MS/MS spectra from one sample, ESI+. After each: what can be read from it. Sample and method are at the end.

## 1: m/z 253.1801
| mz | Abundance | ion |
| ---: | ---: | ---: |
| 81.071 | 4651 | C6H9+ |
| 93.071 | 3757 | C7H9+ |
| 95.086 | 4409 | C7H11+ |
| 97.065 | 2603 | C6H9O+ |
| 107.086 | 4839 | C8H11+ |
| 109.065 | 2832 | C7H9O+ |
| 109.102 | 3879 | C8H13+ |
| 111.045 | 10000 | C6H7O2+ |
| 111.081 | 2996 | C7H11O+ |
| 119.086 | 3896 | C9H11+ |
| 121.102 | 7354 | C9H13+ |
| 123.081 | 6089 | C8H11O+ |
| 127.076 | 2852 | C7H11O2+ |
| 133.102 | 5713 | C10H13+ |
| 139.112 | 3152 | C9H15O+ |
| 145.102 | 4121 |  |
| 147.117 | 3074 | C11H15+ |
| 161.133 | 2639 | C12H17+ loss of C3H8O3 |
| 175.113 | 2925 | C12H15O+ loss of C3H10O2 |
| 175.149 | 3408 | C13H19+ loss of C2H6O3 |
| 189.164 | 3823 |  |
| 193.123 | 5142 |  |
| 195.102 | 2859 |  |
| 199.149 | 3052 |  |
| 217.124 | 3203 |  |
| 217.159 | 4548 | C15H21O+ loss of 2 H2O |
| 235.134 | 2690 |  |
| 235.170 | 5337 | C15H23O2+ loss of H2O |
Assignment: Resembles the [M+H-H2O]+ spectrum of 5-hydroxyculmorin (CC1(C)C(O)CCC2(C)C3C(O)CC2(C)C(O)C31, m/z 237.1849); the precursor differs by +O. That gives C15H25O3+. The scaffold is a hypothesis. Observed at 12.8 min.

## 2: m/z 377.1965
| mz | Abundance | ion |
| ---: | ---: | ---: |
| 81.071 | 2742 | C6H9+ |
| 93.071 | 2191 | C7H9+ |
| 95.050 | 3035 | C6H7O+ |
| 95.086 | 3354 | C7H11+ |
| 107.086 | 2050 | C8H11+ |
| 109.065 | 4043 | C7H9O+ |
| 121.102 | 3330 | C9H13+ |
| 123.045 | 10000 | C7H7O2+ |
| 141.055 | 2314 | C7H9O3+ |
| 145.102 | 2917 | C11H13+ |
| 147.117 | 1764 | C11H15+ |
| 159.117 | 1909 | C12H15+ |
| 171.118 | 1868 | C13H15+ |
| 173.133 | 4102 | C13H17+ |
| 183.117 | 1854 | C14H15+ |
| 199.113 | 1685 | C14H15O+ |
| 201.128 | 6841 | C14H17O+ |
| 213.128 | 1647 | C15H17O+ |
| 217.123 | 1924 | C14H17O2+ |
| 219.103 | 1603 | C13H15O3+ |
| 219.138 | 3569 | C14H19O2+ |
| 243.139 | 1526 | C16H19O2+ |
| 277.160 | 2651 | C20H21O+ |
| 295.170 | 4424 | C20H23O2+ loss of CH6O4 |
| 305.155 | 2812 | C21H21O2+ loss of H8O4 |
| 313.180 | 2196 | C20H25O3+ loss of CH2O2 + H2O |
| 323.165 | 5244 | C21H23O3+ loss of 3 H2O |
| 341.176 | 3113 | C21H25O4+ loss of 2 H2O |
Assignment: The ion is C21H29O6+. Observed at 12.9 min.

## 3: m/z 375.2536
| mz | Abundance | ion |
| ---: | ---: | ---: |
| 81.070 | 1373 |  |
| 95.085 | 2196 |  |
| 107.086 | 977 |  |
| 109.064 | 1180 |  |
| 109.102 | 1416 |  |
| 111.081 | 1188 |  |
| 119.086 | 1066 | C9H11+ |
| 121.102 | 1207 |  |
| 159.117 | 891 | C12H15+ |
| 171.117 | 1361 | C13H15+ |
| 185.133 | 970 | C14H17+ |
| 195.118 | 1296 | C15H15+ |
| 213.128 | 2852 | C15H17O+ |
| 229.123 | 1530 | C15H17O2+ |
| 231.139 | 2678 | C15H19O2+ |
| 239.144 | 2397 |  |
| 257.154 | 4956 | C17H21O2+ |
| 271.170 | 1192 | C18H23O2+ |
| 277.196 | 1788 | C21H25+ loss of C2H10O4 |
| 279.211 | 1160 | C21H27+ loss of C2H8O4 |
| 283.170 | 1544 |  |
| 293.227 | 1145 | C22H29+ loss of CH6O4 |
| 297.185 | 894 | C20H25O2+ loss of C3H10O2 |
| 303.210 | 1954 |  |
| 311.238 | 874 |  |
| 321.222 | 8511 | C23H29O+ loss of 3 H2O |
| 339.233 | 10000 | C23H31O2+ loss of 2 H2O |
| 357.243 | 3579 | C23H33O3+ loss of H2O |
Assignment: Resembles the [M+H-H2O]+ spectrum of a known compound (CC(C=CC(=O)O)C1CCC2C3C(O)C(O)C4CC(O)CCC4(C)C3CCC12C, m/z 389.2686); the precursor differs by -CH2. Ion formula C23H35O4+. Treat the relationship as a lead only. Observed at 12.7 min.

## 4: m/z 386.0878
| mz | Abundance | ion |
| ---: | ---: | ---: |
| 81.071 | 476 | C6H9+ |
| 95.086 | 565 |  |
| 97.066 | 577 | C6H9O+ |
| 107.086 | 696 |  |
| 109.102 | 413 |  |
| 121.029 | 431 | C7H5O2+ |
| 123.081 | 766 |  |
| 133.102 | 405 |  |
| 158.060 | 560 | C10H8NO+ |
| 162.056 | 493 | C9H8NO2+ |
| 202.051 | 444 | C11H8NO3+ |
| 212.035 | 464 |  |
| 250.087 | 3533 | C16H12NO2+ |
| 252.103 | 10000 | C16H14NO2+ |
| 253.106 | 408 |  |
| 254.082 | 545 | C15H12NO3+ |
| 262.050 | 636 |  |
| 274.036 | 788 | C13H8NO6+ |
| 278.082 | 8467 | C17H12NO3+ |
| 296.093 | 1520 | C17H14NO4+ loss of C2H2O4 |
| 304.061 | 445 | C18H10NO4+ loss of CH6O4 |
| 322.074 | 507 | C18H12NO5+ loss of CH2O2 + H2O |
| 324.088 | 5815 | C18H14NO5+ loss of CH2O3 |
| 350.066 | 566 | C19H12NO6+ loss of 2 H2O |
| 350.234 | 938 |  |
| 368.244 | 690 |  |
Assignment: The ion is C19H16NO8+. Observed at 12.8 min.

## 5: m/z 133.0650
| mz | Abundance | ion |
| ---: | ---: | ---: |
| 79.055 | 629 | C6H7+ loss of C3H2O |
| 91.055 | 2014 | C7H7+ loss of C2H2O |
| 103.055 | 457 | C8H7+ loss of CH2O |
| 105.070 | 10000 | C8H9+ loss of CO |
| 133.065 | 1393 | precursor |
Assignment: The ion is C9H9O+. Observed at 12.6 min.

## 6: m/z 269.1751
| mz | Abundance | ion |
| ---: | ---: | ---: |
| 67.055 | 5674 | C5H7+ |
| 69.071 | 3274 | C5H9+ |
| 79.055 | 2964 | C6H7+ |
| 81.071 | 10000 | C6H9+ |
| 83.086 | 3396 | C6H11+ |
| 91.055 | 2368 | C7H7+ |
| 93.071 | 8105 | C7H9+ |
| 95.086 | 5513 | C7H11+ |
| 97.066 | 4263 | C6H9O+ |
| 99.045 | 1963 |  |
| 99.081 | 2059 |  |
| 107.086 | 4814 | C8H11+ |
| 109.065 | 2852 | C7H9O+ |
| 109.102 | 3174 | C8H13+ |
| 111.081 | 3335 | C7H11O+ |
| 113.060 | 2590 |  |
| 121.102 | 3748 | C9H13+ |
| 123.081 | 3853 | C8H11O+ |
| 123.117 | 1935 | C9H15+ |
| 131.086 | 2219 | C10H11+ |
| 133.102 | 3875 | C10H13+ |
| 135.117 | 2759 | C10H15+ |
| 149.133 | 4973 | C11H17+ |
| 159.117 | 6128 | C12H15+ |
| 177.128 | 2350 | C12H17O+ loss of C3H8O3 |
| 205.123 | 2998 |  |
| 233.154 | 2087 | C15H21O2+ loss of 2 H2O |
| 269.175 | 4629 | precursor |
Assignment: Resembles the [M+H-H2O]+ spectrum of FA 18:2;O3 (m/z 311.2217); the precursor differs by -C3H6. That gives C15H25O4+. The link is tentative. Observed at 12.6 min.

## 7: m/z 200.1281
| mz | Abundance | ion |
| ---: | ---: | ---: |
| 57.071 | 440 |  |
| 71.050 | 3499 | C4H7O+ |
| 84.081 | 6284 | C5H10N+ |
| 88.076 | 527 | C4H10NO+ |
| 89.060 | 2008 |  |
| 98.061 | 559 | C5H8NO+ |
| 112.076 | 447 | C6H10NO+ loss of C4H8O2 |
| 130.087 | 677 | C6H12NO2+ loss of C4H6O |
| 154.123 | 10000 | C9H16NO+ loss of CH2O2 |
| 182.118 | 587 | C10H16NO2+ loss of H2O |
| 200.129 | 4167 | precursor |
Assignment: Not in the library, but it fragments like Lys-C4:0 (CCCC(=O)NC(CCCCN)C(=O)O) offset by -17.0265 = -H3N. Ion formula C10H18NO3+. Treat the relationship as a lead only. Observed at 12.6 min.

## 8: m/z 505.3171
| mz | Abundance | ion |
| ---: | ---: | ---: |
| 95.086 | 4731 | C7H11+ |
| 105.071 | 3311 | C8H9+ |
| 107.086 | 4746 | C8H11+ |
| 109.102 | 3901 | C8H13+ |
| 111.081 | 3330 | C7H11O+ |
| 119.086 | 4751 | C9H11+ |
| 121.102 | 5220 | C9H13+ |
| 133.102 | 4866 | C10H13+ |
| 135.117 | 3081 | C10H15+ |
| 145.102 | 5435 | C11H13+ |
| 147.117 | 4900 | C11H15+ |
| 149.133 | 3328 | C11H17+ |
| 159.117 | 5996 | C12H15+ |
| 161.133 | 5908 | C12H17+ |
| 171.117 | 3713 | C13H15+ |
| 173.133 | 10000 | C13H17+ |
| 175.149 | 6250 | C13H19+ |
| 177.128 | 4678 | C12H17O+ |
| 185.133 | 4192 | C14H17+ |
| 187.149 | 6602 | C14H19+ |
| 189.128 | 6602 | C13H17O+ |
| 191.144 | 8237 | C13H19O+ |
| 203.144 | 4343 | C14H19O+ |
| 205.159 | 3311 | C14H21O+ |
| 354.252 | 3716 |  |
| 371.259 | 5391 | C24H35O3+ |
| 372.262 | 8999 |  |
| 405.280 | 3372 | C28H37O2+ |
Assignment: Ion C29H45O7+, likely [M+H]+ of C29H44O7; structure open. Observed at 12.6 min.

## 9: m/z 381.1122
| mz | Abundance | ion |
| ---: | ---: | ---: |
| 69.071 | 715 | C5H9+ |
| 72.082 | 576 | C4H10N+ |
| 123.081 | 582 | C8H11O+ |
| 190.033 | 596 | C10H8NOS+ |
| 236.038 | 10000 | C11H10NO3S+ |
| 267.044 | 3428 | C11H11N2O4S+ |
| 268.028 | 2084 | C11H10NO5S+ |
| 279.044 | 441 | C12H11N2O4S+ |
| 290.085 | 406 | C15H16NO3S+ loss of C2H5NO3 |
| 307.112 | 5474 | C15H19N2O3S+ loss of C2H2O3 |
| 317.096 | 499 | C16H17N2O3S+ loss of CH2O2 + H2O |
| 335.107 | 7983 | C16H19N2O4S+ loss of CH2O2 |
| 381.113 | 448 | precursor |
Assignment: Ion C17H21N2O6S+, likely [M+H]+ of C17H20N2O6S; structure open. Observed at 12.9 min.

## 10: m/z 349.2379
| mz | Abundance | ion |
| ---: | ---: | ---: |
| 81.071 | 1475 | C6H9+ |
| 85.066 | 1016 | C5H9O+ |
| 93.071 | 1381 | C7H9+ |
| 95.086 | 2903 | C7H11+ |
| 97.065 | 1013 | C6H9O+ |
| 107.086 | 1382 | C8H11+ |
| 109.102 | 1207 | C8H13+ |
| 111.081 | 10000 | C7H11O+ |
| 119.086 | 1497 | C9H11+ |
| 121.102 | 1266 | C9H13+ |
| 133.102 | 1318 | C10H13+ |
| 145.101 | 1283 | C11H13+ |
| 147.117 | 1309 | C11H15+ |
| 157.102 | 1033 | C12H13+ |
| 171.117 | 1334 | C13H15+ |
| 173.133 | 1355 | C13H17+ |
| 199.112 | 1035 |  |
| 225.128 | 1174 |  |
| 239.180 | 2529 | C18H23+ |
| 253.196 | 1466 | C19H25+ loss of C2H8O4 |
| 267.176 | 996 | C19H23O+ loss of C2H10O3 |
| 271.206 | 1203 | C19H27O+ loss of C2H6O3 |
| 277.194 | 1370 |  |
| 285.186 | 8027 | C19H25O2+ loss of C2H8O2 |
| 287.201 | 1946 | C19H27O2+ loss of C2H6O2 |
| 295.206 | 4526 | C21H27O+ loss of 3 H2O |
| 313.217 | 7808 | C21H29O2+ loss of 2 H2O |
| 331.227 | 2805 | C21H31O3+ loss of H2O |
Assignment: The ion is C21H33O4+. Observed at 12.9 min.

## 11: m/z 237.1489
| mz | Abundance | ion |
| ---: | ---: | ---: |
| 81.071 | 1161 | C6H9+ |
| 93.071 | 801 | C7H9+ |
| 95.086 | 1175 | C7H11+ |
| 107.086 | 1575 | C8H11+ |
| 109.065 | 765 | C7H9O+ |
| 109.102 | 1200 | C8H13+ |
| 119.086 | 1053 | C9H11+ |
| 121.102 | 1425 | C9H13+ |
| 123.081 | 1642 | C8H11O+ |
| 125.097 | 1404 | C8H13O+ |
| 133.102 | 837 | C10H13+ |
| 135.081 | 880 | C9H11O+ |
| 135.117 | 933 | C10H15+ |
| 137.097 | 2500 | C9H13O+ |
| 139.076 | 1381 | C8H11O2+ loss of C6H10O |
| 149.097 | 928 | C10H13O+ loss of C4H8O2 |
| 159.117 | 3000 | C12H15+ loss of C2H6O3 |
| 161.097 | 743 | C11H13O+ loss of C3H8O2 |
| 173.133 | 1064 | C13H17+ loss of CH2O2 + H2O |
| 177.091 | 1255 | C11H13O2+ loss of C3H8O |
| 177.128 | 3147 | C12H17O+ loss of C2H4O2 |
| 179.107 | 6055 | C11H15O2+ loss of C3H6O |
| 181.087 | 1189 | C10H13O3+ loss of C4H8 |
| 191.143 | 829 | C13H19O+ loss of CH2O2 |
| 201.128 | 990 | C14H17O+ loss of 2 H2O |
| 219.104 | 765 |  |
| 219.137 | 2192 |  |
| 237.149 | 10000 | precursor |
Assignment: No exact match. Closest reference: Eremofortin B, C=C(C)C1CC2(C)C(=CC1=O)C1OC1C(O)C2C ([M+H]+ 249.1485), shifted by -12.0000 (-C). So [M+H]+ of C14H20O3. The link is tentative. Observed at 12.8 min.

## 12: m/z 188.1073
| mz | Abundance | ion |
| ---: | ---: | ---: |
| 57.071 | 64 | C4H9+ |
| 62.061 | 220 | C2H8NO+ |
| 109.102 | 77 |  |
| 110.061 | 1604 | C6H8NO+ loss of C6H6 |
| 123.117 | 90 |  |
| 124.076 | 1249 | C7H10NO+ loss of C5H4 |
| 125.096 | 67 |  |
| 143.086 | 130 | C11H11+ loss of CH3NO |
| 145.102 | 227 | C11H13+ loss of HNCO |
| 160.113 | 139 | C11H14N+ loss of CO |
| 170.097 | 73 | C12H12N+ loss of H2O |
| 171.081 | 84 | C12H11O+ loss of NH3 |
| 171.138 | 65 |  |
| 188.107 | 10000 | precursor |
Assignment: The ion is C12H14NO+. Observed at 12.6 min.

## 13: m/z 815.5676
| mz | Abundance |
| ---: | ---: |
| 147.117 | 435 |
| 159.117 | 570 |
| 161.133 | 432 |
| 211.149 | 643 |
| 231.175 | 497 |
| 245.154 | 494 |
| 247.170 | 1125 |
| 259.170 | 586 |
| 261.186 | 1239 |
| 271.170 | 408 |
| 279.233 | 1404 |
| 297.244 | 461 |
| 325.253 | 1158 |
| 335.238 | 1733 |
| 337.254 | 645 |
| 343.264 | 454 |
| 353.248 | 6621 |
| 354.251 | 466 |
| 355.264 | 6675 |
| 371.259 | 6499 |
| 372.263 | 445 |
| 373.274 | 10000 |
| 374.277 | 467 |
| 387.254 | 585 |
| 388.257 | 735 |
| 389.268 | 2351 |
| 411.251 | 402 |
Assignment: No annotation. Observed at 12.9 min.

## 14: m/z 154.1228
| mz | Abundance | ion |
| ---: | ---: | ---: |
| 55.055 | 1029 | C4H7+ loss of C5H9NO |
| 57.035 | 861 | C3H5O+ loss of C6H11N |
| 57.071 | 1133 | C4H9+ loss of C5H7NO |
| 67.055 | 6069 | C5H7+ loss of C4H9NO |
| 69.071 | 963 | C5H9+ loss of C4H7NO |
| 71.050 | 10000 | C4H7O+ loss of C5H9N |
| 71.086 | 659 | C5H11+ loss of C4H5NO |
| 72.058 | 775 |  |
| 81.071 | 3262 | C6H9+ loss of C3H7NO |
| 84.082 | 5220 | C5H10N+ loss of C4H6O |
| 85.066 | 723 | C5H9O+ loss of C4H7N |
| 91.055 | 732 | C7H7+ loss of C2H9NO |
| 93.071 | 1301 | C7H9+ loss of C2H7NO |
| 94.074 | 991 |  |
| 95.050 | 1295 | C6H7O+ loss of C3H9N |
| 95.086 | 7314 | C7H11+ loss of C2H5NO |
| 97.066 | 3542 | C6H9O+ loss of C3H7N |
| 98.061 | 692 | C5H8NO+ loss of C4H8 |
| 99.045 | 690 |  |
| 108.089 | 818 |  |
| 109.065 | 1705 | C7H9O+ loss of C2H7N |
| 109.102 | 8359 | C8H13+ loss of CH3NO |
| 111.081 | 1246 | C7H11O+ loss of C2H5N |
| 112.076 | 652 | C6H10NO+ loss of C3H6 |
| 112.084 | 667 |  |
| 113.060 | 721 |  |
| 137.096 | 2961 | C9H13O+ loss of NH3 |
| 154.123 | 8330 | precursor |
Assignment: The ion is C9H16NO+. Observed at 12.6 min.

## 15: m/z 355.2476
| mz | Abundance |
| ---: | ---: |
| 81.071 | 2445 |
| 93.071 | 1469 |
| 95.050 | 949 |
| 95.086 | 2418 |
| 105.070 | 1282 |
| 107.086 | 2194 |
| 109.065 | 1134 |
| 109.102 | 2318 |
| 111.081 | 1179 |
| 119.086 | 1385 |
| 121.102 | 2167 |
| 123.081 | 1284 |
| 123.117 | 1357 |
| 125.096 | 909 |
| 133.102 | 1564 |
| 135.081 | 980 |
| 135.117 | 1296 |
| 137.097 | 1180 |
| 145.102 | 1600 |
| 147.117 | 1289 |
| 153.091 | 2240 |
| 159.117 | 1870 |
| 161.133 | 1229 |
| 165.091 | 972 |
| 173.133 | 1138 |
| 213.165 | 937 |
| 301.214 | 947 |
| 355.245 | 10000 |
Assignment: Unassigned. Observed at 12.9 min.

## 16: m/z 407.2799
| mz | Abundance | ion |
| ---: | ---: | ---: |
| 67.055 | 1056 | C5H7+ |
| 71.086 | 1005 | C5H11+ |
| 81.071 | 2581 | C6H9+ |
| 95.086 | 2883 | C7H11+ |
| 99.081 | 2278 | C6H11O+ |
| 107.086 | 745 | C8H11+ |
| 109.102 | 1575 | C8H13+ |
| 113.097 | 1194 | C7H13O+ |
| 121.102 | 940 | C9H13+ |
| 123.117 | 1143 | C9H15+ |
| 135.117 | 947 | C10H15+ |
| 137.133 | 1188 | C10H17+ |
| 147.117 | 2128 | C11H15+ |
| 149.133 | 1055 | C11H17+ |
| 159.117 | 1046 | C12H15+ |
| 161.133 | 831 | C12H17+ |
| 163.112 | 879 | C11H15O+ |
| 163.148 | 834 | C12H19+ |
| 165.128 | 912 | C11H17O+ |
| 173.133 | 1002 | C13H17+ |
| 195.138 | 818 | C12H19O2+ |
| 243.211 | 1515 | C18H27+ |
| 261.222 | 2161 | C18H29O+ |
| 279.232 | 10000 | C18H31O2+ |
| 325.253 | 1376 | C23H33O+ loss of CH6O4 |
| 335.238 | 2484 | C24H31O+ loss of H8O4 |
| 353.248 | 7383 | C24H33O2+ loss of 3 H2O |
| 371.259 | 4834 | C24H35O3+ loss of 2 H2O |
Assignment: Ion C24H39O5+, likely [M+H]+ of C24H38O5; structure open. Observed at 12.9 min.

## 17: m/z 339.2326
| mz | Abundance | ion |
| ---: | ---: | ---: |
| 69.071 | 801 | C5H9+ |
| 81.071 | 1578 | C6H9+ |
| 83.086 | 1414 | C6H11+ |
| 93.071 | 974 | C7H9+ |
| 95.086 | 2280 | C7H11+ |
| 107.086 | 1256 | C8H11+ |
| 109.102 | 1602 | C8H13+ |
| 111.081 | 858 | C7H11O+ |
| 119.086 | 878 | C9H11+ |
| 121.102 | 1426 | C9H13+ |
| 123.081 | 880 | C8H11O+ |
| 123.117 | 1226 | C9H15+ |
| 165.092 | 1323 | C10H13O2+ |
| 169.102 | 792 | C13H13+ |
| 171.117 | 1525 | C13H15+ |
| 195.118 | 1627 | C15H15+ |
| 213.128 | 1995 | C15H17O+ |
| 221.134 | 1072 | C17H17+ |
| 231.139 | 2898 | C15H19O2+ |
| 239.144 | 3044 | C17H19O+ |
| 257.154 | 10000 | C17H21O2+ loss of C6H10 |
| 271.170 | 1989 | C18H23O2+ loss of C5H8 |
| 277.196 | 2091 | C21H25+ loss of C2H6O2 |
| 283.170 | 2927 | C19H23O2+ loss of C4H8 |
| 297.186 | 886 | C20H25O2+ loss of C3H6 |
| 303.210 | 1542 |  |
| 321.222 | 4958 | C23H29O+ loss of H2O |
| 339.233 | 3970 | precursor |
Assignment: The ion is C23H31O2+. Observed at 12.7 min.

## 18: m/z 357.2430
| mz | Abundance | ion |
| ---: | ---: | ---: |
| 69.071 | 1713 | C5H9+ |
| 81.071 | 4636 | C6H9+ |
| 83.086 | 1804 | C6H11+ |
| 93.071 | 2371 | C7H9+ |
| 95.050 | 2422 | C6H7O+ |
| 95.086 | 5537 | C7H11+ |
| 97.066 | 2556 | C6H9O+ |
| 99.081 | 1691 | C6H11O+ |
| 107.086 | 3188 | C8H11+ |
| 109.065 | 2942 | C7H9O+ |
| 109.102 | 4744 | C8H13+ |
| 111.081 | 2131 | C7H11O+ |
| 113.060 | 2754 | C6H9O2+ |
| 119.086 | 2006 | C9H11+ |
| 121.102 | 3633 | C9H13+ |
| 123.081 | 1877 | C8H11O+ |
| 123.117 | 4092 | C9H15+ |
| 133.102 | 1945 | C10H13+ |
| 135.117 | 2676 | C10H15+ |
| 137.133 | 2446 | C10H17+ |
| 147.118 | 2030 | C11H15+ |
| 149.133 | 1652 | C11H17+ |
| 165.091 | 2144 | C10H13O2+ |
| 169.085 | 2593 |  |
| 303.235 | 2303 |  |
| 321.220 | 4399 |  |
| 339.233 | 10000 | C23H31O2+ loss of H2O |
| 357.241 | 4580 | precursor |
Assignment: The ion is C23H33O3+. Observed at 12.7 min.

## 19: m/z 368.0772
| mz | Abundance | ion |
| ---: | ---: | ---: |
| 81.071 | 542 |  |
| 93.071 | 666 |  |
| 95.086 | 751 |  |
| 107.086 | 476 |  |
| 109.102 | 450 |  |
| 121.029 | 532 | C7H5O2+ |
| 121.102 | 506 |  |
| 123.081 | 702 |  |
| 130.066 | 469 | C9H8N+ |
| 133.101 | 485 |  |
| 158.060 | 1700 | C10H8NO+ |
| 202.050 | 482 | C11H8NO3+ |
| 212.035 | 721 |  |
| 222.092 | 629 | C15H12NO+ |
| 250.087 | 6094 | C16H12NO2+ |
| 252.102 | 10000 | C16H14NO2+ |
| 254.082 | 909 | C15H12NO3+ |
| 262.051 | 731 |  |
| 274.035 | 470 | C13H8NO6+ loss of C6H6O |
| 278.082 | 8364 | C17H12NO3+ loss of C2H2O4 |
| 296.093 | 1174 | C17H14NO4+ loss of C2O3 |
| 304.061 | 540 | C18H10NO4+ loss of CH2O2 + H2O |
| 324.088 | 2223 | C18H14NO5+ loss of CO2 |
| 332.223 | 851 |  |
| 350.067 | 570 | C19H12NO6+ loss of H2O |
| 350.234 | 934 |  |
Assignment: The ion is C19H14NO7+. Observed at 12.8 min.

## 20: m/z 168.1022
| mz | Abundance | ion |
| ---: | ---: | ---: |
| 67.055 | 524 | C5H7+ |
| 79.055 | 691 | C6H7+ loss of C3H7NO2 |
| 81.071 | 4236 | C6H9+ loss of C3H5NO2 |
| 85.066 | 479 | C5H9O+ loss of C4H5NO |
| 91.055 | 575 | C7H7+ loss of C2H7NO2 |
| 93.034 | 676 | C6H5O+ loss of C3H9NO |
| 93.071 | 1907 | C7H9+ loss of C2H5NO2 |
| 95.050 | 555 | C6H7O+ loss of C3H7NO |
| 95.086 | 1445 | C7H11+ loss of C2H3NO2 |
| 105.071 | 8687 | C8H9+ loss of CH5NO2 |
| 107.086 | 3677 | C8H11+ loss of CH3NO2 |
| 109.065 | 10000 | C7H9O+ loss of C2H5NO |
| 109.102 | 1458 | C8H13+ loss of CHNO2 |
| 111.045 | 2524 | C6H7O2+ loss of C3H7N |
| 111.081 | 589 | C7H11O+ loss of C2H3NO |
| 122.068 | 478 |  |
| 123.081 | 4395 | C8H11O+ loss of CH3NO |
| 123.117 | 2932 |  |
| 125.060 | 938 | C7H9O2+ loss of C2H5N |
| 127.040 | 643 |  |
| 127.076 | 495 | C7H11O2+ loss of C2H3N |
| 133.065 | 740 | C9H9O+ loss of H2O + NH3 |
| 133.102 | 1053 |  |
| 141.091 | 461 | C8H13O2+ loss of HCN |
| 151.040 | 649 |  |
| 151.076 | 702 | C9H11O2+ loss of NH3 |
| 151.112 | 1321 |  |
| 168.100 | 616 |  |
Assignment: The ion is C9H14NO2+. Observed at 12.6 min.
Chance of each structure: Azaspirodecanedione, O=C1CC2(CCCC2)CC(=O)N1 as [M+H]+, p=0.08; Hydrocinnamic acid, O=C(O)CCc1ccccc1 as [M+NH4]+, p=0.06; 2,5-Dihydrophenylalanine, NC(CC1=CCC=CC1)C(=O)O as [M+H]+, p=0.03; something else, p=0.83

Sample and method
Source: Mus musculus
Instrument: Q-Exactive
Preparation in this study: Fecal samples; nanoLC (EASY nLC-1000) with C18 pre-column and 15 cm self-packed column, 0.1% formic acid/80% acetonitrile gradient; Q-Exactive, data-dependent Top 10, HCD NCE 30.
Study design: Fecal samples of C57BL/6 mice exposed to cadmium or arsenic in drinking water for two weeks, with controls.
Method: nanoLC Q-Exactive positive DDA
Strain: C57BL/6
Medium: drinking water
Material: feces
Time: 2 weeks exposure
Project: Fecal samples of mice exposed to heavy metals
